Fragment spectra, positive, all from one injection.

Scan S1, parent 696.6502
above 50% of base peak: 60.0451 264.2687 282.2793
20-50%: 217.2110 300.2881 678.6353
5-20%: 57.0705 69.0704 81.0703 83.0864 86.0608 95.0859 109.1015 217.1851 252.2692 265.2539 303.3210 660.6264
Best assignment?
Lipid Cer 43:1;O4 (C43H85NO5, [M+H]+); chains and positions are not fixed. (p = 0.93). It comes off at 852 s.
Annotated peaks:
282.2793 C18H36NO+
265.2539 C18H33O+
264.2687 C18H34N+
252.2692 C17H34N+
109.1015 C8H13+
95.0859 C7H11+
86.0608 C4H8NO+
83.0864 C6H11+
81.0703 C6H9+
69.0704 C5H9+
60.0451 C2H6NO+
57.0705 C4H9+

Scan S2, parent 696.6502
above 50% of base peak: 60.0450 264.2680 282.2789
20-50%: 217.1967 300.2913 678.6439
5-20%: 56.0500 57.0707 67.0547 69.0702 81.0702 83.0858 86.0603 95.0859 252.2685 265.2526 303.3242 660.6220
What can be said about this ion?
Lipid Cer 43:1;O4 (C43H85NO5, [M+H]+); chains and positions are not fixed. (p = 0.93). It comes off at 876 s.
Annotated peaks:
300.2913 C18H38NO2+
282.2789 C18H36NO+
265.2526 C18H33O+
252.2685 C17H34N+
95.0859 C7H11+
86.0603 C4H8NO+
83.0858 C6H11+
81.0702 C6H9+
69.0702 C5H9+
67.0547 C5H7+
60.0450 C2H6NO+
57.0707 C4H9+
56.0500 C3H6N+

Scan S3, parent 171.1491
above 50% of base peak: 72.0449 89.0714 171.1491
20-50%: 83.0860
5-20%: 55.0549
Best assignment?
C9H19N2O+; most likely C9H18N2O as [M+H]+. No structure assigned. (p = 0.91). It comes off at 859 s.
Annotated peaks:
171.1491 C9H19N2O+ precursor
89.0714 C3H9N2O+ loss of C6H10
83.0860 C6H11+ loss of C3H8N2O
72.0449 C3H6NO+ loss of C6H13N
55.0549 C4H7+
Structure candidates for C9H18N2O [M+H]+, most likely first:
28% 3-Cyclohexyl-1,1-dimethylurea, CN(C)C(=O)NC1CCCCC1
72% other

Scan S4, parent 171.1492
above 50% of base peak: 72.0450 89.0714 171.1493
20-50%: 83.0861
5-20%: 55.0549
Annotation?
C9H19N2O+; most likely C9H18N2O as [M+H]+. No structure assigned. (p = 0.90). It comes off at 849 s.
Annotated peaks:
171.1493 C9H19N2O+ precursor
89.0714 C3H9N2O+ loss of C6H10
83.0861 C6H11+ loss of C3H8N2O
72.0450 C3H6NO+ loss of C6H13N
55.0549 C4H7+
Structure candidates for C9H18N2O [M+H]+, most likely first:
28% 3-Cyclohexyl-1,1-dimethylurea, CN(C)C(=O)NC1CCCCC1
72% other

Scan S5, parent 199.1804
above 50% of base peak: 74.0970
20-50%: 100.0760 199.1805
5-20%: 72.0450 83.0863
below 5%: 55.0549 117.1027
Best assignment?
C11H23N2O+; most likely C11H22N2O as [M+H]+. No structure assigned. Likely class: Organic carbonic acids and derivatives. (p = 0.96). It comes off at 883 s.
Annotated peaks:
199.1805 C11H23N2O+ precursor
100.0760 C5H10NO+ loss of C6H13N
83.0863 C6H11+
74.0970 C4H12N+
72.0450 C3H6NO+
Structure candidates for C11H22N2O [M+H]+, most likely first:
20% 3-cyclohexyl-1,1-diethylurea, CCN(CC)C(=O)NC1CCCCC1
80% other

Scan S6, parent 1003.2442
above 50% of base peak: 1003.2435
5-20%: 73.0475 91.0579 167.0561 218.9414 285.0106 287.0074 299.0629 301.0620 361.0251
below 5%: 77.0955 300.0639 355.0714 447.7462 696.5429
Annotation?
Unassigned. It comes off at 843 s.

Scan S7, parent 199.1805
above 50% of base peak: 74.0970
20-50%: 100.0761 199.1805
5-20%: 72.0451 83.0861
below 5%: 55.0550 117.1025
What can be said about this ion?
C11H23N2O+; most likely C11H22N2O as [M+H]+. No structure assigned. Likely class: Organic carbonic acids and derivatives. (p = 0.96). It comes off at 866 s.
Annotated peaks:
199.1805 C11H23N2O+ precursor
100.0761 C5H10NO+ loss of C6H13N
83.0861 C6H11+
74.0970 C4H12N+
72.0451 C3H6NO+
Structure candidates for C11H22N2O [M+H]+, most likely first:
20% 3-cyclohexyl-1,1-diethylurea, CCN(CC)C(=O)NC1CCCCC1
80% other

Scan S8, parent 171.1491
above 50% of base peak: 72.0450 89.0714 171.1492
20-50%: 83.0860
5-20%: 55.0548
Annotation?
C9H19N2O+; most likely C9H18N2O as [M+H]+. No structure assigned. (p = 0.91). It comes off at 843 s.
Annotated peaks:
171.1492 C9H19N2O+ precursor
89.0714 C3H9N2O+ loss of C6H10
83.0860 C6H11+ loss of C3H8N2O
72.0450 C3H6NO+ loss of C6H13N
55.0548 C4H7+
Structure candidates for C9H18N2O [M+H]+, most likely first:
28% 3-Cyclohexyl-1,1-dimethylurea, CN(C)C(=O)NC1CCCCC1
72% other

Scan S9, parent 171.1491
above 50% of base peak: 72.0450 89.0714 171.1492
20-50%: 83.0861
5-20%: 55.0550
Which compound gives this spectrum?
C9H19N2O+; most likely C9H18N2O as [M+H]+. No structure assigned. (p = 0.91). It comes off at 881 s.
Annotated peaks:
171.1492 C9H19N2O+ precursor
89.0714 C3H9N2O+ loss of C6H10
83.0861 C6H11+ loss of C3H8N2O
72.0450 C3H6NO+ loss of C6H13N
55.0550 C4H7+
Structure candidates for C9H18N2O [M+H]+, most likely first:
28% 3-Cyclohexyl-1,1-dimethylurea, CN(C)C(=O)NC1CCCCC1
72% other

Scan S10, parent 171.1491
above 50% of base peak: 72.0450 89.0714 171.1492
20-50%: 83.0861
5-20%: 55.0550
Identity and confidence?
C9H19N2O+; most likely C9H18N2O as [M+H]+. No structure assigned. (p = 0.91). It comes off at 865 s.
Annotated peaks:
171.1492 C9H19N2O+ precursor
89.0714 C3H9N2O+ loss of C6H10
83.0861 C6H11+ loss of C3H8N2O
72.0450 C3H6NO+ loss of C6H13N
55.0550 C4H7+
Structure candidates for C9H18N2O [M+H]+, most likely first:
28% 3-Cyclohexyl-1,1-dimethylurea, CN(C)C(=O)NC1CCCCC1
72% other

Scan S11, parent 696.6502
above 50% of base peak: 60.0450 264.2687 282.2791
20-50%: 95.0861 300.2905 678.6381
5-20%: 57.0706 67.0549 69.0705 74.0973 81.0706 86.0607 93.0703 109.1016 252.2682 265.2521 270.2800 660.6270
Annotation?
Lipid Cer 43:1;O4 (C43H85NO5, [M+H]+); chains and positions are not fixed. (p = 0.95). It comes off at 870 s.
Annotated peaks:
300.2905 C18H38NO2+
282.2791 C18H36NO+
270.2800 C17H36NO+
264.2687 C18H34N+
109.1016 C8H13+
95.0861 C7H11+
93.0703 C7H9+
86.0607 C4H8NO+
81.0706 C6H9+
74.0973 C4H12N+
69.0705 C5H9+
67.0549 C5H7+
60.0450 C2H6NO+
57.0706 C4H9+

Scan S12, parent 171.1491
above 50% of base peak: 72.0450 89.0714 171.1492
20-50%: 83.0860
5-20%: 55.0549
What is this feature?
C9H19N2O+; most likely C9H18N2O as [M+H]+. No structure assigned. (p = 0.91). It comes off at 854 s.
Annotated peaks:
171.1492 C9H19N2O+ precursor
89.0714 C3H9N2O+ loss of C6H10
83.0860 C6H11+ loss of C3H8N2O
72.0450 C3H6NO+ loss of C6H13N
55.0549 C4H7+
Structure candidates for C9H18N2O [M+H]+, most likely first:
28% 3-Cyclohexyl-1,1-dimethylurea, CN(C)C(=O)NC1CCCCC1
72% other

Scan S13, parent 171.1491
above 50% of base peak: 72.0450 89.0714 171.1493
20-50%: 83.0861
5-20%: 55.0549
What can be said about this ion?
C9H19N2O+; most likely C9H18N2O as [M+H]+. No structure assigned. (p = 0.91). It comes off at 837 s.
Annotated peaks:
171.1493 C9H19N2O+ precursor
89.0714 C3H9N2O+ loss of C6H10
83.0861 C6H11+ loss of C3H8N2O
72.0450 C3H6NO+ loss of C6H13N
55.0549 C4H7+
Structure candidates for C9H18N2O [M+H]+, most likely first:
28% 3-Cyclohexyl-1,1-dimethylurea, CN(C)C(=O)NC1CCCCC1
72% other

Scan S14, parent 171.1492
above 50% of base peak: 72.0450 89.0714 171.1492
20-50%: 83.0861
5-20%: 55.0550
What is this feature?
C9H19N2O+; most likely C9H18N2O as [M+H]+. No structure assigned. (p = 0.91). It comes off at 876 s.
Annotated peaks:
171.1492 C9H19N2O+ precursor
89.0714 C3H9N2O+ loss of C6H10
83.0861 C6H11+ loss of C3H8N2O
72.0450 C3H6NO+ loss of C6H13N
55.0550 C4H7+
Structure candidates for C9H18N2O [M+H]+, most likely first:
28% 3-Cyclohexyl-1,1-dimethylurea, CN(C)C(=O)NC1CCCCC1
72% other

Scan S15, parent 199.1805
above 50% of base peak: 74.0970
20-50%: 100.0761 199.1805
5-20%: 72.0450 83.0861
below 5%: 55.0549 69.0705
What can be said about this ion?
C11H23N2O+; most likely C11H22N2O as [M+H]+. No structure assigned. Likely class: Organic carbonic acids and derivatives. (p = 0.96). It comes off at 847 s.
Annotated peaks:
199.1805 C11H23N2O+ precursor
100.0761 C5H10NO+ loss of C6H13N
83.0861 C6H11+
74.0970 C4H12N+
72.0450 C3H6NO+
Structure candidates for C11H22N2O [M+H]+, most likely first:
20% 3-cyclohexyl-1,1-diethylurea, CCN(CC)C(=O)NC1CCCCC1
80% other

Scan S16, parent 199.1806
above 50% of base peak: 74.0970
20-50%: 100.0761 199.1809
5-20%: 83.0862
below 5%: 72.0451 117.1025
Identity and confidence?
C11H23N2O+; most likely C11H22N2O as [M+H]+. No structure assigned. Likely class: Organic carbonic acids and derivatives. (p = 0.96). It comes off at 835 s.
Annotated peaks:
199.1809 C11H23N2O+ precursor
100.0761 C5H10NO+ loss of C6H13N
83.0862 C6H11+
74.0970 C4H12N+
72.0451 C3H6NO+
Structure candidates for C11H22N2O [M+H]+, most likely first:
20% 3-cyclohexyl-1,1-diethylurea, CCN(CC)C(=O)NC1CCCCC1
80% other

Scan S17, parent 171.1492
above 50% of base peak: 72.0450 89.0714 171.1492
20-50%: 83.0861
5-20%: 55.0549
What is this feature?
C9H19N2O+; most likely C9H18N2O as [M+H]+. No structure assigned. (p = 0.91). It comes off at 870 s.
Annotated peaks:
171.1492 C9H19N2O+ precursor
89.0714 C3H9N2O+ loss of C6H10
83.0861 C6H11+ loss of C3H8N2O
72.0450 C3H6NO+ loss of C6H13N
55.0549 C4H7+
Structure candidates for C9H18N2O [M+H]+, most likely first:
28% 3-Cyclohexyl-1,1-dimethylurea, CN(C)C(=O)NC1CCCCC1
72% other

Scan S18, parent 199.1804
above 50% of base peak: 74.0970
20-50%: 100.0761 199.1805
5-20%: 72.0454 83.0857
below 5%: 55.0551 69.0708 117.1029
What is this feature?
C11H23N2O+; most likely C11H22N2O as [M+H]+. No structure assigned. Likely class: Organic carbonic acids and derivatives. (p = 0.96). It comes off at 841 s.
Annotated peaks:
199.1805 C11H23N2O+ precursor
100.0761 C5H10NO+ loss of C6H13N
83.0857 C6H11+
74.0970 C4H12N+
72.0454 C3H6NO+
Structure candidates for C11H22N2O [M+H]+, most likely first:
20% 3-cyclohexyl-1,1-diethylurea, CCN(CC)C(=O)NC1CCCCC1
80% other

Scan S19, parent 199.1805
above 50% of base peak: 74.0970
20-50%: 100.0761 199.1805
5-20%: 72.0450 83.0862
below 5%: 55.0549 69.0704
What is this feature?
C11H23N2O+; most likely C11H22N2O as [M+H]+. No structure assigned. Likely class: Organic carbonic acids and derivatives. (p = 0.96). It comes off at 872 s.
Annotated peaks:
199.1805 C11H23N2O+ precursor
100.0761 C5H10NO+ loss of C6H13N
83.0862 C6H11+
74.0970 C4H12N+
72.0450 C3H6NO+
Structure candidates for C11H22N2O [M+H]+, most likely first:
20% 3-cyclohexyl-1,1-diethylurea, CCN(CC)C(=O)NC1CCCCC1
80% other

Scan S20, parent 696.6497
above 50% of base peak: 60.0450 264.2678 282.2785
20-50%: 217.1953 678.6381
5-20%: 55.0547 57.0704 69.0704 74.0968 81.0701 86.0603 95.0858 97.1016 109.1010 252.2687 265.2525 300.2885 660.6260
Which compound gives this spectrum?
Lipid Cer 43:1;O4 (C43H85NO5, [M+H]+); chains and positions are not fixed. (p = 0.94). It comes off at 858 s.
Annotated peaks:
265.2525 C18H33O+
252.2687 C17H34N+
217.1953 C16H25+
109.1010 C8H13+
97.1016 C7H13+
95.0858 C7H11+
86.0603 C4H8NO+
81.0701 C6H9+
74.0968 C4H12N+
69.0704 C5H9+
60.0450 C2H6NO+
57.0704 C4H9+
55.0547 C4H7+

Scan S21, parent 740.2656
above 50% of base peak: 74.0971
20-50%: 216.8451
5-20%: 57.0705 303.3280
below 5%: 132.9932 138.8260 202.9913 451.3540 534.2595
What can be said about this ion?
Not annotated. It comes off at 847 s.

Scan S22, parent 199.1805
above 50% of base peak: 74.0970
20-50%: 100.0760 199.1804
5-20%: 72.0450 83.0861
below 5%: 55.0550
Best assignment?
C11H23N2O+; most likely C11H22N2O as [M+H]+. No structure assigned. Likely class: Organic carbonic acids and derivatives. (p = 0.96). It comes off at 853 s.
Annotated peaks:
199.1804 C11H23N2O+ precursor
100.0760 C5H10NO+ loss of C6H13N
83.0861 C6H11+
74.0970 C4H12N+
72.0450 C3H6NO+
Structure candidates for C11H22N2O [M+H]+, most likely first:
20% 3-cyclohexyl-1,1-diethylurea, CCN(CC)C(=O)NC1CCCCC1
80% other

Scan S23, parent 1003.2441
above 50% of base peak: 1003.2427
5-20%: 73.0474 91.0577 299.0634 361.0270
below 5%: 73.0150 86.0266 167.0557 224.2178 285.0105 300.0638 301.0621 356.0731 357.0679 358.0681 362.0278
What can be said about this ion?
Not annotated. It comes off at 855 s.

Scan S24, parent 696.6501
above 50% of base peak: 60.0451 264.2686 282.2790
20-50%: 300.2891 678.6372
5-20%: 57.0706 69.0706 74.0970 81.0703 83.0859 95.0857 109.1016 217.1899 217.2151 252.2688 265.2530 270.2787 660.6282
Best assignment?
Lipid Cer 43:1;O4 (C43H85NO5, [M+H]+); chains and positions are not fixed. (p = 0.94). It comes off at 864 s.
Annotated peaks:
282.2790 C18H36NO+
265.2530 C18H33O+
264.2686 C18H34N+
252.2688 C17H34N+
109.1016 C8H13+
95.0857 C7H11+
83.0859 C6H11+
81.0703 C6H9+
74.0970 C4H12N+
69.0706 C5H9+
60.0451 C2H6NO+
57.0706 C4H9+

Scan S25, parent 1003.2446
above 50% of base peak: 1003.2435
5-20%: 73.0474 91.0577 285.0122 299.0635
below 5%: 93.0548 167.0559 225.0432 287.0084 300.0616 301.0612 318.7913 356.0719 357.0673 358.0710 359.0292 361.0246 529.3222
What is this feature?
No annotation. It comes off at 837 s.

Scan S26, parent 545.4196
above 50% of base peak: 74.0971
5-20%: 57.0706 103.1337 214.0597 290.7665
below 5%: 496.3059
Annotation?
Unknown. It comes off at 835 s.

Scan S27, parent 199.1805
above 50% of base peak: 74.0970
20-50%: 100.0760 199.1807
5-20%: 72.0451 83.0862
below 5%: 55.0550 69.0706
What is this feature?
C11H23N2O+; most likely C11H22N2O as [M+H]+. No structure assigned. Likely class: Organic carbonic acids and derivatives. (p = 0.96). It comes off at 878 s.
Annotated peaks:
199.1807 C11H23N2O+ precursor
100.0760 C5H10NO+ loss of C6H13N
83.0862 C6H11+
74.0970 C4H12N+
72.0451 C3H6NO+
Structure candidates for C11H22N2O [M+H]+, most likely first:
20% 3-cyclohexyl-1,1-diethylurea, CCN(CC)C(=O)NC1CCCCC1
80% other

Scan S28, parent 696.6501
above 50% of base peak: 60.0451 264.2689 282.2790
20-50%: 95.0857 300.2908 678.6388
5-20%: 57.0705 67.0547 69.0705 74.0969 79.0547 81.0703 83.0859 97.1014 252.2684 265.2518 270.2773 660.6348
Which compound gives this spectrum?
Lipid Cer 43:1;O4 (C43H85NO5, [M+H]+); chains and positions are not fixed. (p = 0.94). It comes off at 846 s.
Annotated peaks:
300.2908 C18H38NO2+
282.2790 C18H36NO+
264.2689 C18H34N+
252.2684 C17H34N+
97.1014 C7H13+
95.0857 C7H11+
83.0859 C6H11+
81.0703 C6H9+
79.0547 C6H7+
74.0969 C4H12N+
69.0705 C5H9+
67.0547 C5H7+
60.0451 C2H6NO+
57.0705 C4H9+

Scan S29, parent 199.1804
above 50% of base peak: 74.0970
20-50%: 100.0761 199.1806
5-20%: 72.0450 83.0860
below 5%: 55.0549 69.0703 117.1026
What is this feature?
C11H23N2O+; most likely C11H22N2O as [M+H]+. No structure assigned. Likely class: Organic carbonic acids and derivatives. (p = 0.96). It comes off at 860 s.
Annotated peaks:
199.1806 C11H23N2O+ precursor
100.0761 C5H10NO+ loss of C6H13N
83.0860 C6H11+
74.0970 C4H12N+
72.0450 C3H6NO+
Structure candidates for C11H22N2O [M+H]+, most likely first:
20% 3-cyclohexyl-1,1-diethylurea, CCN(CC)C(=O)NC1CCCCC1
80% other

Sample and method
Organism or sample type: Synechococcus elongatus PCC 7942
MS platform: Q Exactive HF
Sample metadata: setting: shaking flask culture; extract: solid phase extraction; material: culture supernatant
Data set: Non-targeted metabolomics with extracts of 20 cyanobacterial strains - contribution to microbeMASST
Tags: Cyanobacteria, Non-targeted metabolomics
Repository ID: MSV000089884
